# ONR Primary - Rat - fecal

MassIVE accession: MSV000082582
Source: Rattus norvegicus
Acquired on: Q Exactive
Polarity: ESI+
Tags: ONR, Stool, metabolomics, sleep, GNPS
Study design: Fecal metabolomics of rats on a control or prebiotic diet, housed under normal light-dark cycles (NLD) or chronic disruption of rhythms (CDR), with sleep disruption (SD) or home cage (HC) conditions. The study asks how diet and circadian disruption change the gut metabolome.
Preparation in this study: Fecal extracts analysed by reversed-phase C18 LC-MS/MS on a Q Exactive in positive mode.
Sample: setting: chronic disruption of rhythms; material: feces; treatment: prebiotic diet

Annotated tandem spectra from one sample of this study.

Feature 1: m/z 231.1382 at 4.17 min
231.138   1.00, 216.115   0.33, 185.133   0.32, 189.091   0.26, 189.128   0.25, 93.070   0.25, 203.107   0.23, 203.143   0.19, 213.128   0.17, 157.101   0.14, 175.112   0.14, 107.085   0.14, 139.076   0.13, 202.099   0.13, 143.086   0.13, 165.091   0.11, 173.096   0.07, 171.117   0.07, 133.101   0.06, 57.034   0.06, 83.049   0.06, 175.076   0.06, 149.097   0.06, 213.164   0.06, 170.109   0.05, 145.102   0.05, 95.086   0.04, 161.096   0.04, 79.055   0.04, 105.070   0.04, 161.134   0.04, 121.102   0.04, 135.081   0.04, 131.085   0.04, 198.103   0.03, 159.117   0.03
Ion formula C15H19O2+; adduct and structure open.
Fragment ions: 231.138 C15H19O2+ precursor; 216.115 C14H16O2+•; 213.128 C15H17O+; 203.143 C14H19O+; 203.107 C13H15O2+; 202.099 C13H14O2+•; 198.103 C14H14O+•; 189.128 C13H17O+; 189.091 C12H13O2+; 185.133 C14H17+; 175.112 C12H15O+; 175.076 C11H11O2+; 173.096 C12H13O+; 171.117 C13H15+; 170.109 C13H14+•; 165.091 C10H13O2+; 161.096 C11H13O+; 159.117 C12H15+; 157.101 C12H13+; 149.097 C10H13O+; 145.102 C11H13+; 143.086 C11H11+; 139.076 C8H11O2+; 135.081 C9H11O+; 133.101 C10H13+; 131.085 C10H11+; 121.102 C9H13+; 107.085 C8H11+; 105.070 C8H9+; 95.086 C7H11+; 93.070 C7H9+; 83.049 C5H7O+; 79.055 C6H7+; 57.034 C3H5O+

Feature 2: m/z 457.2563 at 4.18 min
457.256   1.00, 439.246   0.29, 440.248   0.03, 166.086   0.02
C25H38NaO6+; most likely C25H38O6 as [M+Na]+. No structure assigned.
Fragment ions: 457.256 C25H38NaO6+ precursor; 439.246 C25H36NaO5+

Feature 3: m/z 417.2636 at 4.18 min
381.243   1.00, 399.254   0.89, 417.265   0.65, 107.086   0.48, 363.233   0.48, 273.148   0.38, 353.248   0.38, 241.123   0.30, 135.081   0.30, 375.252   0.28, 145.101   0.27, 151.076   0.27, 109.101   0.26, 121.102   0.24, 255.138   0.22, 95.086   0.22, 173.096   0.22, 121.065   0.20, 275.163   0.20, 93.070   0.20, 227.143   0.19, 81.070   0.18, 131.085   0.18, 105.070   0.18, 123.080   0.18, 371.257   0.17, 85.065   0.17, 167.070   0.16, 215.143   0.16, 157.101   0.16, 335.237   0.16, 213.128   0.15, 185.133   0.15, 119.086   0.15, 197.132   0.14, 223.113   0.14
Ion formula C25H37O5+; adduct and structure open.
Fragment ions: 417.265 C25H37O5+ precursor; 399.254 C25H35O4+; 381.243 C25H33O3+; 375.252 C23H35O4+; 371.257 C24H35O3+; 363.233 C25H31O2+; 353.248 C24H33O2+; 335.237 C24H31O+; 273.148 C17H21O3+; 255.138 C17H19O2+; 241.123 C16H17O2+; 227.143 C16H19O+; 215.143 C15H19O+; 213.128 C15H17O+; 197.132 C15H17+; 185.133 C14H17+; 173.096 C12H13O+; 167.070 C9H11O3+; 157.101 C12H13+; 151.076 C9H11O2+; 145.101 C11H13+; 135.081 C9H11O+; 131.085 C10H11+; 123.080 C8H11O+; 121.102 C9H13+; 121.065 C8H9O+; 119.086 C9H11+; 109.101 C8H13+; 107.086 C8H11+; 105.070 C8H9+; 95.086 C7H11+; 93.070 C7H9+; 85.065 C5H9O+; 81.070 C6H9+

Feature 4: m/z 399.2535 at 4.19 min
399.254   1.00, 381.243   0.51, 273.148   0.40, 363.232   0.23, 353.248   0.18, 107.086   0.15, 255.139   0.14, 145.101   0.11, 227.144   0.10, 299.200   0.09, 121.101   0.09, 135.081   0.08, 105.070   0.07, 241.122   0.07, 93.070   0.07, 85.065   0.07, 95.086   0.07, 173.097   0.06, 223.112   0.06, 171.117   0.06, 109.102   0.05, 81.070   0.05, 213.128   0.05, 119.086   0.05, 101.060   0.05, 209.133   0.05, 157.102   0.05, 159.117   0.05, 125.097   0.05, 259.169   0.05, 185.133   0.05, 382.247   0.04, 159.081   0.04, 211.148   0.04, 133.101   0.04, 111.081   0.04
Ion formula C25H35O4+; adduct and structure open.
Fragment ions: 399.254 C25H35O4+ precursor; 381.243 C25H33O3+; 363.232 C25H31O2+; 353.248 C24H33O2+; 299.200 C20H27O2+; 273.148 C17H21O3+; 259.169 C17H23O2+; 255.139 C17H19O2+; 241.122 C16H17O2+; 227.144 C16H19O+; 223.112 C16H15O+; 213.128 C15H17O+; 211.148 C16H19+; 209.133 C16H17+; 185.133 C14H17+; 173.097 C12H13O+; 171.117 C13H15+; 159.117 C12H15+; 159.081 C11H11O+; 157.102 C12H13+; 145.101 C11H13+; 135.081 C9H11O+; 133.101 C10H13+; 125.097 C8H13O+; 121.101 C9H13+; 119.086 C9H11+; 111.081 C7H11O+; 109.102 C8H13+; 107.086 C8H11+; 105.070 C8H9+; 101.060 C5H9O2+; 95.086 C7H11+; 93.070 C7H9+; 85.065 C5H9O+; 81.070 C6H9+

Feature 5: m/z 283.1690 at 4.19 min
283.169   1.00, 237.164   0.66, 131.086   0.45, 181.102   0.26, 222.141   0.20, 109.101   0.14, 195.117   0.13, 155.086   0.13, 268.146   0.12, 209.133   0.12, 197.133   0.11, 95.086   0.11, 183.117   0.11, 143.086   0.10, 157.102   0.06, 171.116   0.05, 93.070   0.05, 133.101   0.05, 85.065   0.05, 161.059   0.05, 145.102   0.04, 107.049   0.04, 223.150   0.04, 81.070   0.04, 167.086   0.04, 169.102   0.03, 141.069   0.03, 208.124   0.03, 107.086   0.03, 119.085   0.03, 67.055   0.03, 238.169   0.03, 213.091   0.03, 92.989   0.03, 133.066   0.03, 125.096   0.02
Ion formula C19H23O2+; adduct and structure open.
Fragment ions: 283.169 C19H23O2+ precursor; 268.146 C18H20O2+•; 237.164 C18H21+; 222.141 C17H18+•; 213.091 C14H13O2+; 209.133 C16H17+; 197.133 C15H17+; 195.117 C15H15+; 183.117 C14H15+; 181.102 C14H13+; 171.116 C13H15+; 169.102 C13H13+; 167.086 C13H11+; 161.059 C10H9O2+; 157.102 C12H13+; 155.086 C12H11+; 145.102 C11H13+; 143.086 C11H11+; 141.069 C11H9+; 133.101 C10H13+; 131.086 C10H11+; 119.085 C9H11+; 109.101 C8H13+; 107.086 C8H11+; 107.049 C7H7O+; 95.086 C7H11+; 93.070 C7H9+; 85.065 C5H9O+; 81.070 C6H9+; 67.055 C5H7+

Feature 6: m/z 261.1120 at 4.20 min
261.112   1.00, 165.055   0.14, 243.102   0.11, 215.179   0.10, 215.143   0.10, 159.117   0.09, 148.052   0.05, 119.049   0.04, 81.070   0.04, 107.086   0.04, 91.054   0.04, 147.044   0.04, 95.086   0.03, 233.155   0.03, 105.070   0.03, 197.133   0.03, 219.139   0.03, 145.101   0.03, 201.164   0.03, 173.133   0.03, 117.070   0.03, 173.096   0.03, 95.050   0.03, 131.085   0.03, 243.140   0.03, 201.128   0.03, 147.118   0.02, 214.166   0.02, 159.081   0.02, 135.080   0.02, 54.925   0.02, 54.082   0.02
Ion formula C15H17O4+; adduct and structure open.
Fragment ions: 261.112 C15H17O4+ precursor; 243.102 C15H15O3+; 173.133 C13H17+; 173.096 C12H13O+; 165.055 C9H9O3+; 159.117 C12H15+; 159.081 C11H11O+; 148.052 C9H8O2+•; 147.118 C11H15+; 147.044 C9H7O2+; 145.101 C11H13+; 135.080 C9H11O+; 131.085 C10H11+; 119.049 C8H7O+; 117.070 C9H9+; 107.086 C8H11+; 105.070 C8H9+; 95.086 C7H11+; 95.050 C6H7O+; 91.054 C7H7+; 81.070 C6H9+

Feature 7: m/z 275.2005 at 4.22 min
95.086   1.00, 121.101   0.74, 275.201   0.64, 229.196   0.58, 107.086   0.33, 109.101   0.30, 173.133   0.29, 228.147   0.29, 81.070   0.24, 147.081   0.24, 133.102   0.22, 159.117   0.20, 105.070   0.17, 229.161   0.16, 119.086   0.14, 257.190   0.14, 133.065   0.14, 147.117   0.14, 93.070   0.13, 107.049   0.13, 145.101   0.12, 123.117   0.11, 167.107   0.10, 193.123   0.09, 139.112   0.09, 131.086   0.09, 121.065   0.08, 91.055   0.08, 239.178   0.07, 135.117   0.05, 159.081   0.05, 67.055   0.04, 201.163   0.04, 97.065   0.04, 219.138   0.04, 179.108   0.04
Ion formula C18H27O2+; adduct and structure open.
Fragment ions: 275.201 C18H27O2+ precursor; 257.190 C18H25O+; 229.196 C17H25+; 193.123 C12H17O2+; 173.133 C13H17+; 167.107 C10H15O2+; 159.117 C12H15+; 159.081 C11H11O+; 147.117 C11H15+; 147.081 C10H11O+; 145.101 C11H13+; 139.112 C9H15O+; 135.117 C10H15+; 133.102 C10H13+; 133.065 C9H9O+; 131.086 C10H11+; 123.117 C9H15+; 121.101 C9H13+; 121.065 C8H9O+; 119.086 C9H11+; 109.101 C8H13+; 107.086 C8H11+; 107.049 C7H7O+; 105.070 C8H9+; 95.086 C7H11+; 93.070 C7H9+; 91.055 C7H7+; 81.070 C6H9+; 67.055 C5H7+

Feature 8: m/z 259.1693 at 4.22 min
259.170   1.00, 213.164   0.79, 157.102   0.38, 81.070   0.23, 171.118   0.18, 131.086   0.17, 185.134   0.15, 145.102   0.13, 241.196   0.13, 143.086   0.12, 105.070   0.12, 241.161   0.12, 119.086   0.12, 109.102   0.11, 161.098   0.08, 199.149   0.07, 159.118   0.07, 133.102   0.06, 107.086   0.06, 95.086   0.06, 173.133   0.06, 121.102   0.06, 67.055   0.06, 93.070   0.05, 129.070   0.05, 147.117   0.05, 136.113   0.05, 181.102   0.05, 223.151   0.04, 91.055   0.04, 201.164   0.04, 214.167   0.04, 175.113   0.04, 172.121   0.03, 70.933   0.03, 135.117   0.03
Ion formula C17H23O2+; adduct and structure open.
Fragment ions: 259.170 C17H23O2+ precursor; 213.164 C16H21+; 201.164 C15H21+; 199.149 C15H19+; 181.102 C14H13+; 175.113 C12H15O+; 173.133 C13H17+; 171.118 C13H15+; 159.118 C12H15+; 157.102 C12H13+; 147.117 C11H15+; 145.102 C11H13+; 143.086 C11H11+; 135.117 C10H15+; 133.102 C10H13+; 131.086 C10H11+; 129.070 C10H9+; 121.102 C9H13+; 119.086 C9H11+; 109.102 C8H13+; 107.086 C8H11+; 105.070 C8H9+; 95.086 C7H11+; 93.070 C7H9+; 91.055 C7H7+; 81.070 C6H9+; 67.055 C5H7+

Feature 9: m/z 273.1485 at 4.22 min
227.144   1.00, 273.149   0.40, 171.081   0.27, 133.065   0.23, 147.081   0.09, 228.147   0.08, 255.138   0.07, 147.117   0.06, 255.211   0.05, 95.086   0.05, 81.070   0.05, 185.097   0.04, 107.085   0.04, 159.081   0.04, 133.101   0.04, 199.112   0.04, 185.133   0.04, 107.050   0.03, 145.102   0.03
Ion formula C17H21O3+; adduct and structure open.
Fragment ions: 273.149 C17H21O3+ precursor; 255.138 C17H19O2+; 227.144 C16H19O+; 185.097 C13H13O+; 171.081 C12H11O+; 147.117 C11H15+; 147.081 C10H11O+; 133.065 C9H9O+; 107.085 C8H11+; 95.086 C7H11+; 81.070 C6H9+

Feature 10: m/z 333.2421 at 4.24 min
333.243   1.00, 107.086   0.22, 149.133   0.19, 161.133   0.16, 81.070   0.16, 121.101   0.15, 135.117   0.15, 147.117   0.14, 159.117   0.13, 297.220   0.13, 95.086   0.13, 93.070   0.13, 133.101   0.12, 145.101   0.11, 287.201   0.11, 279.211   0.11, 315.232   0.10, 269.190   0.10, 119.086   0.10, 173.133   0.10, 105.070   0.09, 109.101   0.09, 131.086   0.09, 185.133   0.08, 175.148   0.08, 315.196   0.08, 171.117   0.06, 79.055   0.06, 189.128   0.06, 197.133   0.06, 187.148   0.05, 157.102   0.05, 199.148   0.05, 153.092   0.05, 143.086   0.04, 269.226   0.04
C21H33O3+; most likely C21H32O3 as [M+H]+. No structure assigned.
Fragment ions: 333.243 C21H33O3+ precursor; 315.232 C21H31O2+; 297.220 C21H29O+; 287.201 C19H27O2+; 279.211 C21H27+; 269.226 C20H29+; 269.190 C19H25O+; 199.148 C15H19+; 189.128 C13H17O+; 187.148 C14H19+; 185.133 C14H17+; 175.148 C13H19+; 173.133 C13H17+; 171.117 C13H15+; 161.133 C12H17+; 159.117 C12H15+; 157.102 C12H13+; 153.092 C9H13O2+; 149.133 C11H17+; 147.117 C11H15+; 145.101 C11H13+; 143.086 C11H11+; 135.117 C10H15+; 133.101 C10H13+; 131.086 C10H11+; 121.101 C9H13+; 119.086 C9H11+; 109.101 C8H13+; 107.086 C8H11+; 105.070 C8H9+; 95.086 C7H11+; 93.070 C7H9+; 81.070 C6H9+; 79.055 C6H7+
Possible structures for C21H32O3 [M+H]+ (probability): 0.10 CC12CCC3C(CCC4CC(O)CCC43C)C1CC=C2C(=O)CO (in silico); 0.07 Alfaxalone, CC(=O)C1CCC2C3CCC4CC(O)CCC4(C)C3C(=O)CC12C; 0.06 CC(=O)C1=CC(O)C2C3CCC4CC(O)CCC4(C)C3CCC12C; 0.04 CC(=O)C1CC2C3CCC4CC(O)CCC4(C)C3CCC2(C)C1=O; 0.03 CC(=O)C12OC1CC1C3CCC4CC(O)CCC4(C)C3CCC12C; 0.70 something else

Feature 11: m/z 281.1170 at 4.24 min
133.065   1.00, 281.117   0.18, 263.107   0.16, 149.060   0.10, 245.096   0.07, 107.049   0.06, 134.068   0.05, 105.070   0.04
Ion formula C18H17O3+; adduct and structure open.
Fragment ions: 281.117 C18H17O3+ precursor; 263.107 C18H15O2+; 245.096 C18H13O+; 149.060 C9H9O2+; 133.065 C9H9O+; 107.049 C7H7O+
Possible structures for C18H18O4 [M+H-H2O]+ (probability): 0.30 Enterolactone, O=C1OCC(Cc2cccc(O)c2)C1Cc1cccc(O)c1; 0.70 something else

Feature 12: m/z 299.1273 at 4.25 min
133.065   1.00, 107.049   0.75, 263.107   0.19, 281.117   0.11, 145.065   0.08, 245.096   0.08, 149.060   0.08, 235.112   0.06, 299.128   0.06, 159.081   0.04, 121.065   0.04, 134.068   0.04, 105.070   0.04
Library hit: Enterolactone; C18H18O4; [M+H]+; O=C1OCC(Cc2cccc(O)c2)C1Cc1cccc(O)c1. Stereochemistry is not determined.
Fragment ions: 299.128 C18H19O4+ precursor; 281.117 C18H17O3+; 263.107 C18H15O2+; 245.096 C18H13O+; 235.112 C17H15O+; 159.081 C11H11O+; 149.060 C9H9O2+; 145.065 C10H9O+; 133.065 C9H9O+; 121.065 C8H9O+; 107.049 C7H7O+ (*Cc1cccc(O)c1); 105.070 C8H9+

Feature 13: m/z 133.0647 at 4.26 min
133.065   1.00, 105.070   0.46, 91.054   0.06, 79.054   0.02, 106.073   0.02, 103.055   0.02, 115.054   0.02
Ion formula C9H9O+; adduct and structure open.
Fragment ions: 133.065 C9H9O+ precursor; 105.070 C8H9+; 91.054 C7H7+; 79.054 C6H7+

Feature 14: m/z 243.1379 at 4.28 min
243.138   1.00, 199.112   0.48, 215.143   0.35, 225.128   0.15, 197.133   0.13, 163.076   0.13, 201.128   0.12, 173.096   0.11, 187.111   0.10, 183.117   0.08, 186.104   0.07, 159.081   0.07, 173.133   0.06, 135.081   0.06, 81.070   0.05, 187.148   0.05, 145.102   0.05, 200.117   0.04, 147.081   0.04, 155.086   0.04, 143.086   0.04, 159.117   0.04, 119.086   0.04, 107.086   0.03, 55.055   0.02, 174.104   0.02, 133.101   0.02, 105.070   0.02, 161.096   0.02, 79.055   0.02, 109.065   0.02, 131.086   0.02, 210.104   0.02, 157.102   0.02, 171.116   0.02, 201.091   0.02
Ion formula C16H19O2+; adduct and structure open. May be an in-source fragment.
Fragment ions: 243.138 C16H19O2+ precursor; 225.128 C16H17O+; 215.143 C15H19O+; 201.128 C14H17O+; 199.112 C14H15O+; 197.133 C15H17+; 187.148 C14H19+; 187.111 C13H15O+; 186.104 C13H14O+•; 183.117 C14H15+; 173.133 C13H17+; 173.096 C12H13O+; 163.076 C10H11O2+; 161.096 C11H13O+; 159.117 C12H15+; 159.081 C11H11O+; 155.086 C12H11+; 147.081 C10H11O+; 145.102 C11H13+; 143.086 C11H11+; 135.081 C9H11O+; 133.101 C10H13+; 119.086 C9H11+; 107.086 C8H11+; 105.070 C8H9+; 81.070 C6H9+; 79.055 C6H7+; 55.055 C4H7+

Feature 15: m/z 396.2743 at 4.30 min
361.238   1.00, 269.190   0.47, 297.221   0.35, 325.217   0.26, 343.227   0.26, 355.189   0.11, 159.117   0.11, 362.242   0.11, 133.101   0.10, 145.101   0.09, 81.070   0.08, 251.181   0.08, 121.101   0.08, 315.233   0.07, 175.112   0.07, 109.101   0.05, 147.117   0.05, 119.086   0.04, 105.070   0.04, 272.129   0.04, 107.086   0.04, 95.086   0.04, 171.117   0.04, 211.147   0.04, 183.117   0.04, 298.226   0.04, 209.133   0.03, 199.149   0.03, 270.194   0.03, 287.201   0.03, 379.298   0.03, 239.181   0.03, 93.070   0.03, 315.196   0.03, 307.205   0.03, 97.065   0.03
C22H38NO5+; most likely C22H34O5 as [M+NH4]+. No structure assigned.
Fragment ions: 361.238 C22H33O4+; 343.227 C22H31O3+; 325.217 C22H29O2+; 315.233 C21H31O2+; 297.221 C21H29O+; 269.190 C19H25O+; 175.112 C12H15O+; 159.117 C12H15+; 147.117 C11H15+; 145.101 C11H13+; 133.101 C10H13+; 121.101 C9H13+; 119.086 C9H11+; 109.101 C8H13+; 107.086 C8H11+; 105.070 C8H9+; 81.070 C6H9+

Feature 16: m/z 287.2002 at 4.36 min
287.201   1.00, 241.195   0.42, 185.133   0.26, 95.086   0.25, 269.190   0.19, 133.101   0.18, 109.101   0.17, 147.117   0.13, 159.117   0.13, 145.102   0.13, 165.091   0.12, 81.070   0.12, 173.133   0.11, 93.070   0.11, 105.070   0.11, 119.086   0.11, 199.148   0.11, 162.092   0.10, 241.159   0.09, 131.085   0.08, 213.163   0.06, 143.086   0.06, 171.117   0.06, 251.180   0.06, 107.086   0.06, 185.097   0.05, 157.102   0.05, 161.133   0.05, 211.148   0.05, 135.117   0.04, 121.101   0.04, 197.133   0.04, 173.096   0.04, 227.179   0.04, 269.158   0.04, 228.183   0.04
Ion formula C19H27O2+; adduct and structure open.
Fragment ions: 287.201 C19H27O2+ precursor; 269.190 C19H25O+; 251.180 C19H23+; 241.195 C18H25+; 241.159 C17H21O+; 227.179 C17H23+; 213.163 C16H21+; 211.148 C16H19+; 199.148 C15H19+; 197.133 C15H17+; 185.133 C14H17+; 185.097 C13H13O+; 173.133 C13H17+; 173.096 C12H13O+; 171.117 C13H15+; 165.091 C10H13O2+; 161.133 C12H17+; 159.117 C12H15+; 157.102 C12H13+; 147.117 C11H15+; 145.102 C11H13+; 143.086 C11H11+; 135.117 C10H15+; 133.101 C10H13+; 131.085 C10H11+; 121.101 C9H13+; 119.086 C9H11+; 109.101 C8H13+; 107.086 C8H11+; 105.070 C8H9+; 95.086 C7H11+; 93.070 C7H9+; 81.070 C6H9+

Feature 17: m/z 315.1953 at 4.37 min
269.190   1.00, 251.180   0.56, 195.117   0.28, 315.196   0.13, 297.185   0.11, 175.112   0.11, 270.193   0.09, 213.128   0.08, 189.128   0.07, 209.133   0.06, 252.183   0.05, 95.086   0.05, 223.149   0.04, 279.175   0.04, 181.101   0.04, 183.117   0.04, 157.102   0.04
Ion formula C20H27O3+; adduct and structure open. Class: Prenol lipids.
Fragment ions: 315.196 C20H27O3+ precursor; 297.185 C20H25O2+; 279.175 C20H23O+; 269.190 C19H25O+; 251.180 C19H23+; 223.149 C17H19+; 213.128 C15H17O+; 209.133 C16H17+; 195.117 C15H15+; 189.128 C13H17O+; 175.112 C12H15O+; 95.086 C7H11+

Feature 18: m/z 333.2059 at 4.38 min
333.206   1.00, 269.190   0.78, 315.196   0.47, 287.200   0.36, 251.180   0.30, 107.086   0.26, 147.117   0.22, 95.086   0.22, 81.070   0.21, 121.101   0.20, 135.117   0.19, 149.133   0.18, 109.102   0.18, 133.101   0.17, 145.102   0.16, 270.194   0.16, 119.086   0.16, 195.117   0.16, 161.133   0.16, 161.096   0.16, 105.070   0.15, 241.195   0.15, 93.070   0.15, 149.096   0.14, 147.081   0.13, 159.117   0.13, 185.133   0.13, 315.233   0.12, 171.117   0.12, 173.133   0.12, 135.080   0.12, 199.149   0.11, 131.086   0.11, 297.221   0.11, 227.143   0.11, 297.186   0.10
C20H29O4+; most likely C20H28O4 as [M+H]+. No structure assigned.
Fragment ions: 333.206 C20H29O4+ precursor; 315.196 C20H27O3+; 297.186 C20H25O2+; 287.200 C19H27O2+; 269.190 C19H25O+; 251.180 C19H23+; 241.195 C18H25+; 227.143 C16H19O+; 199.149 C15H19+; 185.133 C14H17+; 173.133 C13H17+; 171.117 C13H15+; 161.133 C12H17+; 161.096 C11H13O+; 159.117 C12H15+; 149.133 C11H17+; 149.096 C10H13O+; 147.117 C11H15+; 147.081 C10H11O+; 145.102 C11H13+; 135.117 C10H15+; 135.080 C9H11O+; 133.101 C10H13+; 131.086 C10H11+; 121.101 C9H13+; 119.086 C9H11+; 109.102 C8H13+; 107.086 C8H11+; 105.070 C8H9+; 95.086 C7H11+; 93.070 C7H9+; 81.070 C6H9+
